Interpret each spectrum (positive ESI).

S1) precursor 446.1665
393.1171,"100" = C19H21O9+ (2 H2O + NH3 lost)
365.1234,"97" = C18H21O8+ (CH7NO3 lost)
411.1286,"92" = C19H23O10+ (H2O + NH3 lost)
347.1125,"74" = C18H19O7+ (CH9NO4 lost)
329.1021,"49" = C18H17O6+
319.1178,"44" = C17H19O6+
375.1043,"44"
351.1085,"37" = C17H19O8+ (C2H9NO3 lost)
383.1365,"37"
259.0971,"33"
375.1508,"33" = C16H25NO9+•
301.1069,"32" = C17H17O5+
287.0909,"31" = C16H15O5+
333.0974,"30" = C17H17O7+
303.1226,"28" = C17H19O5+
305.1003,"27"
337.1282,"24" = C17H21O7+
347.1503,"24"
173.0962,"24" = C12H13O+
429.1408,"24" = C19H25O11+ (NH3 lost)
329.1389,"23"
365.0860,"23" = C17H17O9+ (C2H11NO2 lost)
379.1038,"23" = C18H19O9+ (CH9NO2 lost)
319.0809,"23" = C16H15O7+
245.0817,"22" = C14H13O4+
273.1126,"22" = C16H17O4+
241.0866,"21" = C15H13O3+
217.0860,"21" = C13H13O3+
283.0969,"21" = C17H15O4+
273.0765,"21"
243.1010,"20" = C15H15O3+
201.0910,"20" = C13H13O2+
393.1566,"20"
229.0864,"20" = C14H13O3+
291.0865,"20"
215.1076,"19" = C14H15O2+
ID: Composition C19H28NO11+; not identified further. Confidence 0.99. Retention 3.3 min.

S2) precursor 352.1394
150.0550,"100" = C8H8NO2+
352.1411,"73" = precursor
334.1296,"69" = C17H20NO6+ (H2O lost)
302.1013,"65" = C16H16NO5+ (CH6O2 lost)
122.0600,"34" = C7H8NO+
320.1123,"33" = C16H18NO6+ (CH4O lost)
182.0812,"31" = C9H12NO3+
274.1072,"23" = C15H16NO4+ (C2H6O3 lost)
335.1594,"18"
335.1179,"18"
218.0812,"18" = C12H12NO3+
260.0921,"16" = C14H14NO4+ (C3H8O3 lost)
306.1361,"16"
288.1238,"15" = C16H18NO4+ (CH2O2 + H2O lost)
316.1195,"15" = C17H18NO5+ (2 H2O lost)
334.1648,"15"
292.1190,"13" = C15H18NO5+ (C2H4O2 lost)
190.0856,"12" = C11H12NO2+
162.0912,"11" = C10H12NO+
334.0922,"9"
308.1873,"9"
306.1706,"9"
317.1399,"9"
317.1040,"9"
246.1125,"9" = C14H16NO3+
276.1233,"8" = C15H18NO4+ (C2H4O3 lost)
316.1552,"7"
306.0991,"7"
260.1305,"7"
83.0493,"7" = C5H7O+
194.0812,"7" = C10H12NO3+
290.1383,"6" = C16H20NO4+ (CH2O3 lost)
216.1027,"6" = C13H14NO2+
232.0981,"6" = C13H14NO3+
153.0548,"6" = C8H9O3+
145.1016,"6" = C11H13+
ID: Composition C17H22NO7+; not identified further. Confidence 1.00. Retention 3.6 min.

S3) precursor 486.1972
433.1476,"100" = C22H25O9+ (2 H2O + NH3 lost)
451.1656,"79"
405.1608,"67"
114.0915,"56"
387.1452,"56" = C21H23O7+ (CH9NO4 lost)
211.1525,"55"
210.1488,"54" = C12H20NO2+
373.1286,"48" = C20H21O7+
327.1227,"46" = C19H19O5+
345.1334,"43" = C19H21O6+
415.1354,"38"
469.1795,"33"
285.1117,"33"
377.1198,"31"
359.1456,"30"
423.1744,"29" = C17H29NO11+•
359.1153,"29"
401.1258,"29"
405.1154,"28"
419.1370,"27"
355.1173,"26" = C20H19O6+
255.1010,"26" = C16H15O3+
331.1187,"25"
111.0441,"25" = C6H7O2+
299.0922,"25"
215.1069,"24" = C14H15O2+
257.1172,"24" = C16H17O3+
115.0947,"24"
369.1335,"23" = C21H21O6+
227.1071,"23" = C15H15O2+
271.1331,"23" = C17H19O3+
311.1273,"23" = C19H19O4+
391.1393,"23" = C20H23O8+ (C2H9NO3 lost)
309.1115,"22" = C19H17O4+
217.0861,"22" = C13H13O3+
283.1330,"22"
ID: Composition C22H32NO11+; not identified further. Confidence 1.00. Retention 4.5 min.

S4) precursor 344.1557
87.0442,"100" = C4H7O2+
127.0392,"95" = C6H7O3+
97.0286,"84" = C5H5O2+
85.0286,"54" = C4H5O2+
145.0499,"46" = C6H9O4+
133.0499,"28" = C5H9O4+
115.0392,"27" = C5H7O3+
109.0285,"24" = C6H5O2+
129.0546,"19" = C6H9O3+
163.0600,"17" = C6H11O5+
99.0441,"16" = C5H7O2+
223.0613,"14"
111.0441,"8" = C6H7O2+
159.0656,"6" = C7H11O4+
241.0701,"5" = C11H13O6+
141.0551,"5" = C7H9O3+
344.1602,"5"
300.2879,"4"
177.0747,"4"
182.1948,"4"
259.0796,"4"
326.0889,"4"
184.1150,"4"
116.8829,"3"
ID: Likely formula C12H22O10 ([M+NH4]+, ion C12H26NO10+). Confidence 0.99. Retention 0.9 min.

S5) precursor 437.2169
437.2166,"100" = precursor
419.2069,"57" = C23H31O7+ (H2O lost)
119.0854,"27" = C9H11+
107.0857,"24" = C8H11+
95.0855,"24" = C7H11+
171.1171,"23" = C13H15+
341.1747,"22" = C21H25O4+ (C2H8O4 lost)
145.1015,"22" = C11H13+
81.0701,"20" = C6H9+
359.1862,"20" = C21H27O5+ (C2H6O3 lost)
199.1116,"20" = C14H15O+
93.0698,"20" = C7H9+
95.0492,"19" = C6H7O+
123.0805,"19" = C8H11O+
173.1329,"19" = C13H17+
313.1774,"19"
159.1168,"18" = C12H15+
157.1016,"18" = C12H13+
239.1429,"18" = C17H19O+
295.1685,"17" = C20H23O2+
161.0961,"17" = C11H13O+
173.0957,"17" = C12H13O+
109.1010,"17" = C8H13+
191.1071,"17" = C12H15O2+
85.0649,"17" = C5H9O+
149.0963,"17" = C10H13O+
402.2005,"17"
177.0908,"16" = C11H13O2+
125.0598,"16" = C7H9O2+
175.1118,"16" = C12H15O+
233.1174,"16" = C14H17O3+
369.1688,"16" = C22H25O5+ (CH8O3 lost)
201.0912,"16" = C13H13O2+
197.0962,"16" = C14H13O+
345.1695,"15" = C20H25O5+ (C3H8O3 lost)
267.1367,"15"
ID: Composition C23H33O8+; not identified further. Confidence 0.98. Retention 8.0 min.

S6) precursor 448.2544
125.0598,"100" = C7H9O2+
183.1018,"71" = C10H15O3+
99.0440,"60" = C5H7O2+
349.1658,"58" = C19H25O6+ (C2H13NO3 lost)
381.1928,"55" = C20H29O7+ (CH9NO2 lost)
199.0966,"50" = C10H15O4+
111.0440,"49" = C6H7O2+
151.0753,"44" = C9H11O2+
169.0864,"39" = C9H13O3+
195.0658,"35" = C10H11O4+
123.0802,"34" = C8H11O+
167.0703,"29" = C9H11O3+
95.0856,"27" = C7H11+
113.0596,"27" = C6H9O2+
317.1375,"26" = C18H21O5+
109.0650,"24" = C7H9O+
137.0960,"23" = C9H13O+
165.0909,"23" = C10H13O2+
153.0908,"22" = C9H13O2+
413.1988,"21"
97.0649,"20" = C6H9O+
139.0753,"20" = C8H11O2+
95.0492,"19" = C6H7O+
243.1011,"19" = C15H15O3+
105.0700,"19" = C8H9+
121.0648,"17" = C8H9O+
93.0700,"17" = C7H9+
197.0807,"16" = C10H13O4+
431.2075,"15"
257.1170,"15"
119.0856,"15" = C9H11+
331.1550,"14" = C19H23O5+
367.1816,"14"
201.0913,"14" = C13H13O2+
201.1118,"14" = C10H17O4+
177.0912,"14" = C11H13O2+
ID: Likely formula C21H34O9 ([M+NH4]+, ion C21H38NO9+). Confidence 0.98. Retention 7.4 min.

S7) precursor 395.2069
377.1969,"100" = C21H29O6+ (H2O lost)
317.1746,"100" = C19H25O4+ (C2H6O3 lost)
327.1583,"85" = C20H23O4+ (CH8O3 lost)
119.0857,"79" = C9H11+
299.1628,"77" = C19H23O3+ (C2H8O4 lost)
133.1014,"77" = C10H13+
285.1490,"71" = C18H21O3+
173.0961,"70" = C12H13O+
257.1534,"70" = C17H21O2+
157.1015,"69" = C12H13+
378.1996,"67"
229.1225,"67" = C15H17O2+
345.1697,"66" = C20H25O5+ (CH6O2 lost)
271.1690,"66" = C18H23O2+
331.1905,"66" = C20H27O4+ (CH2O2 + H2O lost)
203.1063,"63" = C13H15O2+
183.1167,"62" = C14H15+
395.2099,"62" = precursor
363.1431,"62"
107.0856,"60" = C8H11+
123.0806,"60" = C8H11O+
189.0909,"60" = C12H13O2+
215.1070,"59" = C14H15O2+
360.1893,"56"
217.1223,"54" = C14H17O2+
271.1330,"54"
187.1115,"53" = C13H15O+
135.0804,"52" = C9H11O+
303.1590,"52" = C18H23O4+ (C3H8O3 lost)
197.1324,"52" = C15H17+
243.1377,"52" = C16H19O2+
185.1328,"52" = C14H17+
213.1271,"51" = C15H17O+
175.1118,"51" = C12H15O+
191.1063,"50" = C12H15O2+
95.0855,"50" = C7H11+
ID: Likely formula C21H30O7 ([M+H]+, ion C21H31O7+). Confidence 0.91. Retention 8.0 min.

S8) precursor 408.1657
331.1176,"100" = C18H19O6+ (C2H7NO2 lost)
271.0965,"84" = C16H15O4+
327.0864,"21" = C18H15O6+ (C2H11NO2 lost)
299.0912,"13" = C17H15O5+
267.0653,"7"
295.0602,"6" = C17H11O5+
373.1620,"2"
ID: Likely formula C20H22O8 ([M+NH4]+, ion C20H26NO8+). Confidence 0.96. Retention 7.8 min.

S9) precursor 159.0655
85.0285,"100" = C4H5O2+ (C3H6O2 lost)
99.0441,"96" = C5H7O2+ (C2H4O2 lost)
159.0655,"62" = precursor
97.0285,"57" = C5H5O2+ (C2H6O2 lost)
128.9509,"52"
146.9613,"32"
135.9456,"32"
81.0337,"30" = C5H5O+ (C2H6O3 lost)
111.0442,"29" = C6H7O2+ (CH4O2 lost)
127.0392,"22" = C6H7O3+ (CH4O lost)
141.0548,"21" = C7H9O3+ (H2O lost)
113.0597,"20" = C6H9O2+ (CH2O2 lost)
153.9559,"20"
90.9477,"19"
88.9686,"18"
125.9611,"16"
107.9505,"13"
83.0494,"13" = C5H7O+ (C2H4O3 lost)
95.0493,"12" = C6H7O+ (CH2O2 + H2O lost)
125.0025,"12"
85.0650,"11" = C5H9O+ (C2H2O3 lost)
106.9919,"10"
109.0284,"9" = C6H5O2+ (CH6O2 lost)
101.0597,"8" = C5H9O2+ (C2H2O2 lost)
87.0442,"7" = C4H7O2+ (C3H4O2 lost)
97.0074,"7"
117.0546,"6" = C5H9O3+ (C2H2O lost)
75.0443,"6" = C3H7O2+ (C4H4O2 lost)
114.0552,"6"
115.0389,"3"
123.9452,"3"
108.9586,"3"
101.0234,"3"
126.0058,"2"
83.0130,"2"
105.9346,"2"
ID: Composition C7H11O4+; not identified further. May be an in-source fragment. Confidence 1.00. Retention 0.9 min.

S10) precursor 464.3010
464.3016,"100" = precursor
162.1278,"87" = C11H16N+
446.2910,"24" = C26H40NO5+ (H2O lost)
447.1591,"3"
429.1471,"3"
428.2794,"3"
446.1840,"2"
112.1122,"2"
432.1678,"2"
397.1462,"2"
383.1843,"2"
429.1972,"2"
411.1809,"2"
401.1602,"2"
109.0647,"2"
123.0801,"2"
97.0648,"2"
264.1953,"2"
189.0912,"2"
ID: Composition C26H42NO6+; not identified further. Confidence 1.00. Retention 5.6 min.

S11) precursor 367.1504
367.1505,"100" = precursor
349.1397,"30" = C17H21N2O6+ (H2O lost)
349.1010,"16"
350.1292,"13"
331.1258,"12"
321.1431,"10" = C16H21N2O5+ (CH2O2 lost)
321.1043,"8"
335.1240,"8" = C16H19N2O6+ (CH4O lost)
303.1265,"7"
303.0906,"7"
305.1120,"6" = C15H17N2O5+ (C2H6O2 lost)
285.1136,"6"
257.0816,"6" = C15H13O4+
331.0865,"5"
173.0963,"5" = C12H13O+
305.1489,"5" = C16H21N2O4+ (CH2O3 lost)
317.1112,"5"
289.1169,"5" = C15H17N2O4+ (C2H6O3 lost)
189.0910,"4" = C12H13O2+
304.1185,"4" = C16H18NO5+ (CH5NO2 lost)
261.1234,"4" = C14H17N2O3+
332.1147,"4" = C17H18NO6+ (H2O + NH3 lost)
213.0910,"4" = C14H13O2+
267.1011,"4"
257.1170,"4" = C16H17O3+
349.1750,"3"
350.0869,"2"
187.1114,"2" = C13H15O+
307.1271,"2"
215.0701,"2" = C13H11O3+
152.0715,"2" = C8H10NO2+
232.0968,"2" = C13H14NO3+
215.1072,"2" = C14H15O2+
109.0647,"2" = C7H9O+
95.0492,"2" = C6H7O+
239.1076,"2" = C16H15O2+
ID: Composition C17H23N2O7+; not identified further. This ion alone may not settle the call. Confidence 0.92. Retention 2.5 min.

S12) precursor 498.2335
445.1859,"100" = C24H29O8+ (2 H2O + NH3 lost)
463.2026,"83"
385.1664,"59" = C22H25O6+
357.1704,"54" = C21H25O5+
417.1971,"50"
431.1724,"44" = C23H27O8+ (CH9NO2 lost)
403.1823,"43" = C18H29NO9+•
339.1592,"41" = C21H23O4+
413.1598,"39" = C23H25O7+ (CH11NO3 lost)
367.1539,"39" = C22H23O5+
371.1869,"39" = C22H27O5+
481.2101,"38"
353.1761,"35" = C22H25O4+
161.0967,"35" = C11H13O+
449.1816,"35" = C23H29O9+ (CH7NO lost)
123.0805,"34" = C8H11O+
371.1490,"33" = C21H23O6+
329.1384,"33"
135.0804,"33" = C9H11O+
343.1531,"32"
389.1595,"30" = C21H25O7+
105.0701,"29" = C8H9+
173.0959,"29" = C12H13O+
399.1808,"28" = C23H27O6+ (CH9NO4 lost)
311.1272,"28"
403.1352,"28"
177.0910,"28" = C11H13O2+
325.1434,"28"
283.1329,"28"
255.1013,"28" = C16H15O3+
121.1010,"27" = C9H13+
147.0805,"27" = C10H11O+
357.1316,"27"
273.1110,"27" = C16H17O4+
381.1697,"27" = C23H25O5+
107.0857,"27" = C8H11+
ID: Composition C24H36NO10+; not identified further. Confidence 1.00. Retention 6.4 min.

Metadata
Source given for the study: environmental samples
Instrument: Q Exactive
Method: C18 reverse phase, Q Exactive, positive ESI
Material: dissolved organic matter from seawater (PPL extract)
Extract: solid phase extraction (PPL), methanol
Project: Lab ETNP 2017 and 2018
MassIVE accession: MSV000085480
